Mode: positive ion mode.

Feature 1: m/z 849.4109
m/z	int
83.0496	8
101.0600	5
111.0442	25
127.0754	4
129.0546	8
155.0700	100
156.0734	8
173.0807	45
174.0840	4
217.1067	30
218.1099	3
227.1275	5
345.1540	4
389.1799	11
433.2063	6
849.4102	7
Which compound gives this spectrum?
Not annotated. It comes off at 349 s.

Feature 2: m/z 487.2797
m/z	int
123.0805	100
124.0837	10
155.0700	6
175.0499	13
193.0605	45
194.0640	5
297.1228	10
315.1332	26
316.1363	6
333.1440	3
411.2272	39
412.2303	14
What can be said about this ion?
Not annotated. It comes off at 354 s.

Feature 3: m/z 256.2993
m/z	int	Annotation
144.1745	14	C9H22N+ (C8H16 lost)
145.1778	2
186.2216	1	C12H28N+ (C5H10 lost)
256.2994	100	precursor
Best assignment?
The ion is C17H38N+. Class: Organonitrogen compounds. It comes off at 358 s.

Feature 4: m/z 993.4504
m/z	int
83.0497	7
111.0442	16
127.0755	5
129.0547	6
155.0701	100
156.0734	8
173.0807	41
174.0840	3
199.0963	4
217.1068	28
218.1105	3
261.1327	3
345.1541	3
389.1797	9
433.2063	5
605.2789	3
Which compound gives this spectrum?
No confident match or formula. It comes off at 360 s.

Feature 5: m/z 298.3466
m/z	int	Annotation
102.1279	2	C6H16N+ (C14H28 lost)
186.2213	21	C12H28N+ (C8H16 lost)
187.2248	3
298.3462	100	precursor
Best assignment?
The ion is C20H44N+. Class: Organonitrogen compounds. It comes off at 363 s.

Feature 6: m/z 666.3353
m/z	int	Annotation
83.0496	6	C5H7O+
89.0601	4	C4H9O2+
103.0756	24	C5H11O2+
111.0442	16	C6H7O2+
127.0753	4
129.0545	5	C6H9O3+
147.1013	6	C7H15O3+
155.0700	100
156.0734	9
173.0806	28
199.0962	3
217.1066	32	C10H17O5+
218.1100	4
261.1328	3
389.1799	5	C18H29O9+
433.2058	4	C20H33O10+
605.2806	4	C28H45O14+ (C2H7NO lost)
649.3052	36	C30H49O15+ (NH3 lost)
650.3087	15
Identity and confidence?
Ion C30H52NO15+, likely [M+NH4]+ of C30H48O15; structure open. Class: Carboxylic acids and derivatives. It comes off at 365 s.
Candidates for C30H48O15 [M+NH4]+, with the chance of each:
- O=C1CCCCC(=O)OCCOCCOC(=O)CCCCC(=O)OCCOCCOC(=O)CCCCC(=O)OCCOCCO1 (in silico), p=0.21
- not listed, p=0.79

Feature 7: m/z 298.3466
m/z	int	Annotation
102.1280	2	C6H16N+ (C14H28 lost)
186.2214	22	C12H28N+ (C8H16 lost)
187.2247	4
214.2527	1
298.3463	100	precursor
Which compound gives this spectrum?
The ion is C20H44N+. Class: Organonitrogen compounds. It comes off at 369 s.

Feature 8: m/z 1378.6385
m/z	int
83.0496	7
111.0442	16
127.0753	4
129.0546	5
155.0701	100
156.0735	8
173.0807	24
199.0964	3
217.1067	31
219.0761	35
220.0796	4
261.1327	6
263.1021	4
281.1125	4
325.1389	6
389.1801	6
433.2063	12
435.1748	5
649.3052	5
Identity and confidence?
Unassigned. It comes off at 369 s.

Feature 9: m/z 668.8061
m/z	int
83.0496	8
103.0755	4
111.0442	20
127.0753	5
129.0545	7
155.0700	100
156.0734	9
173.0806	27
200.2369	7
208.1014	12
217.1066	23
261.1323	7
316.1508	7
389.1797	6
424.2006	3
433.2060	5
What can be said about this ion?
No annotation. It comes off at 372 s.

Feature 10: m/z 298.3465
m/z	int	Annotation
102.1280	2	C6H16N+ (C14H28 lost)
186.2214	21	C12H28N+ (C8H16 lost)
187.2247	3
298.3463	100	precursor
Which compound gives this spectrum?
The ion is C20H44N+. Class: Organonitrogen compounds. It comes off at 375 s.

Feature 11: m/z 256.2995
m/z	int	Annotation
144.1746	15	C9H22N+ (C8H16 lost)
145.1778	2
186.2239	1	C12H28N+ (C5H10 lost)
256.2995	100	precursor
Which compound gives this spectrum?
The ion is C17H38N+. Class: Organonitrogen compounds. It comes off at 378 s.

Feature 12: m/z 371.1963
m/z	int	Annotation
123.0805	100	C8H11O+
124.0838	10
147.0550	4
175.0500	18	C9H7N2O2+ (C12H20O2 lost)
193.0605	57	C9H9N2O3+ (C12H18O lost)
194.0640	6
315.1333	6	C17H19N2O4+ (C4H8 lost)
What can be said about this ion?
Ion C21H27N2O4+, likely [M+H]+ of C21H26N2O4; structure open. Class: Benzene and substituted derivatives. It comes off at 381 s.

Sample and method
Species: Homo sapiens
Acquired on: Q Exactive
Preparation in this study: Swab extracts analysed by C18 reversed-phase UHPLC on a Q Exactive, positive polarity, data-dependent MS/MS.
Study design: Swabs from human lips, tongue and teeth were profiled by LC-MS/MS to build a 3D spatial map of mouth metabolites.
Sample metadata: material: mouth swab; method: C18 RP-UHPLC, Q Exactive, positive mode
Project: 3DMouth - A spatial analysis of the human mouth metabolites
Keywords: Human, Swab, Mouth, Teeth
Accession: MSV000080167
